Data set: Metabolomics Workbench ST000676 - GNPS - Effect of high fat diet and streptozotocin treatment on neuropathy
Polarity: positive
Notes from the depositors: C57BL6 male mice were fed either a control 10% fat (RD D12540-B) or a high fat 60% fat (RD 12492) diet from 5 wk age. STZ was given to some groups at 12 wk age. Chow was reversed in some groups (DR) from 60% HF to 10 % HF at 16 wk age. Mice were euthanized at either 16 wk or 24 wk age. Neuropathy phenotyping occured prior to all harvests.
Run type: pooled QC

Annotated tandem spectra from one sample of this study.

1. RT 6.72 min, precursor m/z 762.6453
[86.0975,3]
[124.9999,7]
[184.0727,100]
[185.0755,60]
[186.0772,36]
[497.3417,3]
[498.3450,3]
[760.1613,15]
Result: No annotation.

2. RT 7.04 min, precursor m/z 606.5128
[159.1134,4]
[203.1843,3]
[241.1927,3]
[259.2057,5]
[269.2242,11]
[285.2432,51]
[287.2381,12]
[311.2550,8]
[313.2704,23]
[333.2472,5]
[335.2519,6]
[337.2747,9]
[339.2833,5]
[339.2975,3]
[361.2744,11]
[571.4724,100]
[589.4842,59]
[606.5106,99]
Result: [M+NH4]+ of DG 14:0_20:4, C37H64O5 (rule-based lipid annotation). Double-bond positions are not determined.
Assigned peaks: m/z 606.5106 C37H68NO5+ precursor | m/z 589.4842 C37H65O5+ (NH3 lost) | m/z 571.4724 C37H63O4+ (H2O + NH3 lost) | m/z 361.2744 C23H37O3+ | m/z 337.2747 C21H37O3+ | m/z 287.2381 C20H31O+ | m/z 285.2432 C17H33O3+ | m/z 259.2057 C18H27O+

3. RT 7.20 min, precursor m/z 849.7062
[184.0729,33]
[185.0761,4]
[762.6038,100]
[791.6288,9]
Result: Ion formula C47H98N2O8P+; adduct and structure open.
Assigned peaks: m/z 791.6288 C43H88N2O8P+ (C4H10 lost) | m/z 762.6038 C42H85NO8P+ (C5H13N lost) | m/z 184.0729 C5H15NO4P+

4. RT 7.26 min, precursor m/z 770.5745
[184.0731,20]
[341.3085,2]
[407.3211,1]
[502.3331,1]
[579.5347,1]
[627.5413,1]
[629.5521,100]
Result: Ion formula C43H81NO8P+; adduct and structure open. Class: Glycerophospholipids.
Assigned peaks: m/z 629.5521 C41H73O4+ | m/z 184.0731 C5H15NO4P+

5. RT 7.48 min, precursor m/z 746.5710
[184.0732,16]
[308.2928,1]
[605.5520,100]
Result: Ion formula C41H81NO8P+; adduct and structure open. Class: Glycerophospholipids.
Assigned peaks: m/z 605.5520 C39H73O4+ | m/z 184.0732 C5H15NO4P+

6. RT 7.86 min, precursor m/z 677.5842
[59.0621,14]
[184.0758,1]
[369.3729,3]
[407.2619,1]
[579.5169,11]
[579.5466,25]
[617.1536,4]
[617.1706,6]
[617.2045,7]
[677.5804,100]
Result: Ion formula C41H77N2O5+; adduct and structure open. This ion alone may not settle the call.
Assigned peaks: m/z 677.5804 C41H77N2O5+ precursor | m/z 579.5466 C36H71N2O3+ (C5H6O2 lost) | m/z 579.5169 C40H67O2+ (CH10N2O3 lost) | m/z 369.3729 C24H49O2+ | m/z 184.0758 C12H10NO+

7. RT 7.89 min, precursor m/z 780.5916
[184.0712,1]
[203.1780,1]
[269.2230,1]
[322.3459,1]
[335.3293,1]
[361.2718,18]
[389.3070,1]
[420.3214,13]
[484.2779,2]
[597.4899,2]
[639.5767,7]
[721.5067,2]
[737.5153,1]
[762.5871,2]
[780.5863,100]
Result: Likely formula C45H82NO7P ([M+H]+, ion C45H83NO7P+). Class: Glycerophospholipids.
Assigned peaks: m/z 780.5863 C45H83NO7P+ precursor | m/z 420.3214 C22H47NO4P+ | m/z 361.2718 C23H37O3+ | m/z 335.3293 C23H43O+ | m/z 322.3459 C22H44N+

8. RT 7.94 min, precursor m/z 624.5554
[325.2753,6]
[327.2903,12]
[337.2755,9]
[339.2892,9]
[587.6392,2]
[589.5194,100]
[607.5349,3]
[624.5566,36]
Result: Best ion formula, uncertain: C38H74NO5+.
Assigned peaks: m/z 624.5566 C38H74NO5+ precursor | m/z 589.5194 C38H69O4+ (H2O + NH3 lost) | m/z 339.2892 C21H39O3+ | m/z 337.2755 C21H37O3+ | m/z 327.2903 C20H39O3+ | m/z 325.2753 C20H37O3+

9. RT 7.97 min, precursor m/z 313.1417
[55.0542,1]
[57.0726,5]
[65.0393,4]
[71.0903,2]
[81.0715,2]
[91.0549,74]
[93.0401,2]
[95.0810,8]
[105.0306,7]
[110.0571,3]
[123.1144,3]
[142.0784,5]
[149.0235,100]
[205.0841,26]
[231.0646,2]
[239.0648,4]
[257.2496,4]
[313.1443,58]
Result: Benzyl butyl phthalate, CCCCOC(=O)c1ccccc1C(=O)OCc1ccccc1 or a close isomer (C19H20O4, [M+H]+).
Candidates for C19H20O4 [M+H]+, with the chance of each: Benzyl butyl phthalate, CCCCOC(=O)c1ccccc1C(=O)OCc1ccccc1 (45%) | not listed (55%)
Assigned peaks: m/z 313.1443 C19H21O4+ precursor | m/z 149.0235 C8H5O3+ | m/z 91.0549 C7H7+

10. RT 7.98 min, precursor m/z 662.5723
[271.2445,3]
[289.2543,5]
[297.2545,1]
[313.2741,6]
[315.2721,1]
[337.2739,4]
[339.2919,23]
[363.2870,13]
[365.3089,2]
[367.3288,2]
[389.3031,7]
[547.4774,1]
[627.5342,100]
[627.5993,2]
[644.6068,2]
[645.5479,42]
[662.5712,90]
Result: Ion formula C41H76NO5+; adduct and structure open. Class: Glycerolipids.
Assigned peaks: m/z 662.5712 C41H76NO5+ precursor | m/z 645.5479 C41H73O5+ (NH3 lost) | m/z 627.5342 C41H71O4+ (H2O + NH3 lost) | m/z 389.3031 C25H41O3+ | m/z 363.2870 C23H39O3+ | m/z 339.2919 C24H37N+• | m/z 337.2739 C21H37O3+ | m/z 313.2741 C19H37O3+ | m/z 289.2543 C20H33O+

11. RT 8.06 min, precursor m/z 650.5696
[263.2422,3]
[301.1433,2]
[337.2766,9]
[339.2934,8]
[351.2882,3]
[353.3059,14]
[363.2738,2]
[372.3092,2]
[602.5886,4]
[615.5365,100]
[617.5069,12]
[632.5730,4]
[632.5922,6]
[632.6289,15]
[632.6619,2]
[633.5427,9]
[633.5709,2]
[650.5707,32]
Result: Likely formula C40H72O5 ([M+NH4]+, ion C40H76NO5+). Class: Glycerolipids.
Assigned peaks: m/z 650.5707 C40H76NO5+ precursor | m/z 633.5427 C40H73O5+ (NH3 lost) | m/z 615.5365 C40H71O4+ (H2O + NH3 lost) | m/z 353.3059 C22H41O3+

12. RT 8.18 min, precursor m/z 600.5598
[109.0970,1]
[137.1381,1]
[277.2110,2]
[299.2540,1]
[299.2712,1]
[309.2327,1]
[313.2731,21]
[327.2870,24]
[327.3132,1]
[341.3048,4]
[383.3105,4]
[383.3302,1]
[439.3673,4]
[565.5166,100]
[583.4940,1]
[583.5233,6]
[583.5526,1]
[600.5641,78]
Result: Lipid: DG 16:0_17:0 (C36H70O5, [M+NH4]+).
Assigned peaks: m/z 565.5166 C36H69O4+ (H2O + NH3 lost) | m/z 341.3048 C21H41O3+ | m/z 313.2731 C19H37O3+

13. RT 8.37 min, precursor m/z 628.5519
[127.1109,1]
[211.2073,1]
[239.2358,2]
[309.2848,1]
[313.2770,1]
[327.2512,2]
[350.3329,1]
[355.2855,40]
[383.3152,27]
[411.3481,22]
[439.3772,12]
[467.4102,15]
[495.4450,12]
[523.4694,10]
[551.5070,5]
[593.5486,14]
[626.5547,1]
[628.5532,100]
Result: Ion formula C37H74NO6+; adduct and structure open.
Assigned peaks: m/z 628.5532 C37H74NO6+ precursor | m/z 523.4694 C33H63O4+ | m/z 495.4450 C34H57NO+• | m/z 467.4102 C29H55O4+ | m/z 439.3772 C27H51O4+ | m/z 411.3481 C25H47O4+ | m/z 383.3152 C23H43O4+ | m/z 355.2855 C21H39O4+ | m/z 327.2512 C19H35O4+

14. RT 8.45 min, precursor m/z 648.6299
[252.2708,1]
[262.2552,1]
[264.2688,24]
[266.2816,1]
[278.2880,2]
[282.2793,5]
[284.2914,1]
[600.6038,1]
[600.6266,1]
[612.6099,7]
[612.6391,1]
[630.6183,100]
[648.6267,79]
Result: Likely formula C42H81NO3 ([M+H]+, ion C42H82NO3+).
Assigned peaks: m/z 648.6267 C42H82NO3+ precursor | m/z 630.6183 C42H80NO2+ (H2O lost) | m/z 612.6099 C42H78NO+ (2 H2O lost) | m/z 282.2793 C18H36NO+ | m/z 264.2688 C18H34N+

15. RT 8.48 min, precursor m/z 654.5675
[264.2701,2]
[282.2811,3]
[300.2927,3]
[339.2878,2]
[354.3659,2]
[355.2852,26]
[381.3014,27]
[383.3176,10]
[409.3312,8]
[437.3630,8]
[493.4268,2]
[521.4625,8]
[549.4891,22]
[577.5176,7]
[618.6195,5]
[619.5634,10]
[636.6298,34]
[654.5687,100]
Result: Level 3: TG 36:1 | C39H72O6 | [M+NH4]+.
Assigned peaks: m/z 654.5687 C39H76NO6+ precursor | m/z 577.5176 C37H69O4+ (C2H7NO2 lost) | m/z 549.4891 C35H65O4+ | m/z 493.4268 C31H57O4+ | m/z 437.3630 C27H49O4+ | m/z 409.3312 C25H45O4+ | m/z 383.3176 C23H43O4+ | m/z 381.3014 C23H41O4+ | m/z 355.2852 C21H39O4+ | m/z 339.2878 C21H39O3+ | m/z 264.2701 C18H34N+

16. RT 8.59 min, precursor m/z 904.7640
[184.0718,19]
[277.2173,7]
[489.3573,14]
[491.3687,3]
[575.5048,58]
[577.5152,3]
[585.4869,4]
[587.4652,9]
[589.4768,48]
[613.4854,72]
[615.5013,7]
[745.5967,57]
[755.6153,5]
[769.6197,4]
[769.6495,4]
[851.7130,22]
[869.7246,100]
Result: Likely formula C55H98O8 ([M+NH4]+, ion C55H102NO8+).
Assigned peaks: m/z 869.7246 C55H97O7+ (H2O + NH3 lost) | m/z 851.7130 C55H95O6+ (2 H2O + NH3 lost) | m/z 745.5967 C46H81O7+ | m/z 615.5013 C39H67O5+ | m/z 587.4652 C37H63O5+ | m/z 575.5048 C37H67O4+ | m/z 489.3573 C30H49O5+ | m/z 277.2173 C18H29O2+ | m/z 184.0718 C9H12O4+•

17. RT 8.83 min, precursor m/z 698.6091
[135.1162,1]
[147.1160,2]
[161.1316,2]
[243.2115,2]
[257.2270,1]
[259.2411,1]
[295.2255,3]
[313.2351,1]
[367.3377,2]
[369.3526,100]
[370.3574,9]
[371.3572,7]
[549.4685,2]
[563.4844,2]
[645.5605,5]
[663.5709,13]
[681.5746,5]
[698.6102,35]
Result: Likely formula C45H76O4 ([M+NH4]+, ion C45H80NO4+). Class: Steroids and steroid derivatives.
Assigned peaks: m/z 698.6102 C45H80NO4+ precursor | m/z 663.5709 C45H75O3+ (H2O + NH3 lost) | m/z 645.5605 C45H73O2+ (2 H2O + NH3 lost) | m/z 369.3526 C27H45+

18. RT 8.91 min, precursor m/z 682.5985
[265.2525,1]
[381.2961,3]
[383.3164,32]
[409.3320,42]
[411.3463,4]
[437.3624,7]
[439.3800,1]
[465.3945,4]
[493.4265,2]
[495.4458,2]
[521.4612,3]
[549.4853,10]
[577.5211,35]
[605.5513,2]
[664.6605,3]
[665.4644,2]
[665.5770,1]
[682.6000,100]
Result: Ion formula C41H80NO6+; adduct and structure open.
Assigned peaks: m/z 682.6000 C41H80NO6+ precursor | m/z 605.5513 C39H73O4+ (C2H7NO2 lost) | m/z 549.4853 C35H65O4+ | m/z 493.4265 C31H57O4+ | m/z 465.3945 C29H53O4+ | m/z 437.3624 C27H49O4+ | m/z 411.3463 C25H47O4+ | m/z 409.3320 C25H45O4+ | m/z 383.3164 C23H43O4+

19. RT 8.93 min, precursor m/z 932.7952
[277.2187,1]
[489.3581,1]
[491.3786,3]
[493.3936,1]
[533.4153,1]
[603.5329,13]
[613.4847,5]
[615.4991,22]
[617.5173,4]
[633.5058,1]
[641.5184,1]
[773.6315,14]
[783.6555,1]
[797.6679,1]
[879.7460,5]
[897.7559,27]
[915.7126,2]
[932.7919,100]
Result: Best ion formula, uncertain: C57H106NO8+.
Assigned peaks: m/z 932.7919 C57H106NO8+ precursor | m/z 897.7559 C57H101O7+ (H2O + NH3 lost) | m/z 879.7460 C57H99O6+ (2 H2O + NH3 lost) | m/z 773.6315 C48H85O7+ | m/z 617.5173 C39H69O5+ | m/z 615.4991 C39H67O5+ | m/z 603.5329 C39H71O4+

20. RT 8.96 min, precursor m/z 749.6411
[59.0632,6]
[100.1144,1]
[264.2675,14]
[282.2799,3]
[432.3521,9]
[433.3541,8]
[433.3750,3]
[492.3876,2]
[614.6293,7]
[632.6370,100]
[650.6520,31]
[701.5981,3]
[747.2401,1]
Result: Ion formula C45H85N2O6+; adduct and structure open. This ion alone may not settle the call.
Assigned peaks: m/z 632.6370 C42H82NO2+ | m/z 433.3541 C24H49O6+ | m/z 264.2675 C18H34N+

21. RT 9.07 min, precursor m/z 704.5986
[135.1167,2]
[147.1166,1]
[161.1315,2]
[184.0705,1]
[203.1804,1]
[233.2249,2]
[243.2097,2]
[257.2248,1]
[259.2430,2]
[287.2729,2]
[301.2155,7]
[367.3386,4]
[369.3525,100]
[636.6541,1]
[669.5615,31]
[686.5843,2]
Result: Ion formula C47H78NO3+; adduct and structure open. Class: Steroids and steroid derivatives.
Assigned peaks: m/z 669.5615 C47H73O2+ (H2O + NH3 lost) | m/z 369.3525 C27H45+ | m/z 301.2155 C20H29O2+

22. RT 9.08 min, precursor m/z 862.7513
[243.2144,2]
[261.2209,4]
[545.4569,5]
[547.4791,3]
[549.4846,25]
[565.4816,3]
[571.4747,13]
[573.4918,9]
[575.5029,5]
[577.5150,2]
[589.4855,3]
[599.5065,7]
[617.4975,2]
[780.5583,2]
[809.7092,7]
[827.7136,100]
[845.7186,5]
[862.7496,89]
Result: Likely formula C53H96O7 ([M+NH4]+, ion C53H100NO7+).
Assigned peaks: m/z 862.7496 C53H100NO7+ precursor | m/z 845.7186 C53H97O7+ (NH3 lost) | m/z 827.7136 C53H95O6+ (H2O + NH3 lost) | m/z 575.5029 C37H67O4+ | m/z 549.4846 C35H65O4+ | m/z 545.4569 C35H61O4+ | m/z 261.2209 C18H29O+

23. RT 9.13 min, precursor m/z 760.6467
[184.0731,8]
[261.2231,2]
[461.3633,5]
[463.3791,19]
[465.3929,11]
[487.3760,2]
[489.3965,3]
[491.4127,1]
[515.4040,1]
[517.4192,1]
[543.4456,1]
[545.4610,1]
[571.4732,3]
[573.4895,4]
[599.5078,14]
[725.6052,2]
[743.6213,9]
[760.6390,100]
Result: Level 4: C47H86NO6+.
Assigned peaks: m/z 760.6390 C47H86NO6+ precursor | m/z 743.6213 C47H83O6+ (NH3 lost) | m/z 725.6052 C47H81O5+ (H2O + NH3 lost) | m/z 573.4895 C37H65O4+ | m/z 571.4732 C37H63O4+ | m/z 489.3965 C31H53O4+ | m/z 487.3760 C31H51O4+ | m/z 465.3929 C29H53O4+ | m/z 463.3791 C29H51O4+ | m/z 461.3633 C29H49O4+ | m/z 184.0731 C9H12O4+•

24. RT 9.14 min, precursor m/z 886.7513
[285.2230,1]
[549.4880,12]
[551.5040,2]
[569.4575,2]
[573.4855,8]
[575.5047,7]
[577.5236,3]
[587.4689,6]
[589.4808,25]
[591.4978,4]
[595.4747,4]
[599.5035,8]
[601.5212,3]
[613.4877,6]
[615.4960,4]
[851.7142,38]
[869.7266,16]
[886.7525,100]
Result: Best ion formula, uncertain: C55H100NO7+.
Assigned peaks: m/z 886.7525 C55H100NO7+ precursor | m/z 869.7266 C55H97O7+ (NH3 lost) | m/z 851.7142 C55H95O6+ (H2O + NH3 lost) | m/z 615.4960 C39H67O5+ | m/z 601.5212 C39H69O4+ | m/z 599.5035 C39H67O4+ | m/z 591.4978 C37H67O5+ | m/z 589.4808 C37H65O5+ | m/z 587.4689 C37H63O5+ | m/z 575.5047 C37H67O4+ | m/z 573.4855 C37H65O4+ | m/z 569.4575 C37H61O4+ | m/z 551.5040 C35H67O4+ | m/z 549.4880 C35H65O4+

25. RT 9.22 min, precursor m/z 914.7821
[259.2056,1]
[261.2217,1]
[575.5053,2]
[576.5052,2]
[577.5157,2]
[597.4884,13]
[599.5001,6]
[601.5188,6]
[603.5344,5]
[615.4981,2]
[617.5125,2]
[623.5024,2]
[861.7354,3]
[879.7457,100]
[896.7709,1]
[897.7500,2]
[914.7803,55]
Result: Likely formula C57H100O7 ([M+NH4]+, ion C57H104NO7+). Class: Glycerolipids.
Assigned peaks: m/z 914.7803 C57H104NO7+ precursor | m/z 879.7457 C57H99O6+ (H2O + NH3 lost) | m/z 603.5344 C39H71O4+ | m/z 601.5188 C39H69O4+ | m/z 599.5001 C39H67O4+ | m/z 597.4884 C39H65O4+

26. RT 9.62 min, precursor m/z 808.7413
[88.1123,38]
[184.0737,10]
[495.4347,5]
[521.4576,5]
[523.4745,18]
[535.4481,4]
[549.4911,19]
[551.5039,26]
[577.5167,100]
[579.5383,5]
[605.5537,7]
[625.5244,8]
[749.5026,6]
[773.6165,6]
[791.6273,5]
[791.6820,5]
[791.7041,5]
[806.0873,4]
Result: Ion formula C50H98NO6+; adduct and structure open. Class: Glycerolipids.
Assigned peaks: m/z 605.5537 C39H73O4+ | m/z 577.5167 C37H69O4+ | m/z 551.5039 C35H67O4+ | m/z 523.4745 C33H63O4+ | m/z 521.4576 C33H61O4+

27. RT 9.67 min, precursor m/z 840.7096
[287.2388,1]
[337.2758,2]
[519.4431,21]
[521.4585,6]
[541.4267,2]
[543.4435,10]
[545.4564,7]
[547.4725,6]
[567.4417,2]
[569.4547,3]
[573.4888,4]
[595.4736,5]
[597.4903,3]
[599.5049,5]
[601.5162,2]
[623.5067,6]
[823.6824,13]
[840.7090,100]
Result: Ion formula C53H94NO6+; adduct and structure open. Class: Glycerolipids.
Assigned peaks: m/z 840.7090 C53H94NO6+ precursor | m/z 823.6824 C53H91O6+ (NH3 lost) | m/z 623.5067 C41H67O4+ | m/z 601.5162 C39H69O4+ | m/z 599.5049 C39H67O4+ | m/z 597.4903 C39H65O4+ | m/z 595.4736 C39H63O4+ | m/z 573.4888 C37H65O4+ | m/z 569.4547 C37H61O4+ | m/z 567.4417 C37H59O4+ | m/z 547.4725 C35H63O4+ | m/z 545.4564 C35H61O4+ | m/z 543.4435 C35H59O4+ | m/z 541.4267 C35H57O4+

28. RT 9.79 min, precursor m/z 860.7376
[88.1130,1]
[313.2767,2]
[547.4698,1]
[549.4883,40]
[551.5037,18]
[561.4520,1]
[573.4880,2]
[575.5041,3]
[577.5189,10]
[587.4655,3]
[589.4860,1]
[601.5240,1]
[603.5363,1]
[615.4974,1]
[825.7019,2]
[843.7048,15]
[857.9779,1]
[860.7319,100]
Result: Likely formula C53H94O7 ([M+NH4]+, ion C53H98NO7+).
Assigned peaks: m/z 860.7319 C53H98NO7+ precursor | m/z 843.7048 C53H95O7+ (NH3 lost) | m/z 587.4655 C37H63O5+ | m/z 577.5189 C37H69O4+ | m/z 575.5041 C37H67O4+ | m/z 573.4880 C37H65O4+ | m/z 551.5037 C35H67O4+ | m/z 549.4883 C35H65O4+

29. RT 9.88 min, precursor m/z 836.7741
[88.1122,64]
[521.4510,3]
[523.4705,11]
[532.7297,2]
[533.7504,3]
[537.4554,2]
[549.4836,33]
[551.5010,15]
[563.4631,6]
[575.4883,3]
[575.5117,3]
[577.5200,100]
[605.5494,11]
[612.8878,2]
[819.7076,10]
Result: Ion formula C52H102NO6+; adduct and structure open.
Assigned peaks: m/z 605.5494 C39H73O4+ | m/z 577.5200 C37H69O4+ | m/z 551.5010 C35H67O4+ | m/z 523.4705 C33H63O4+
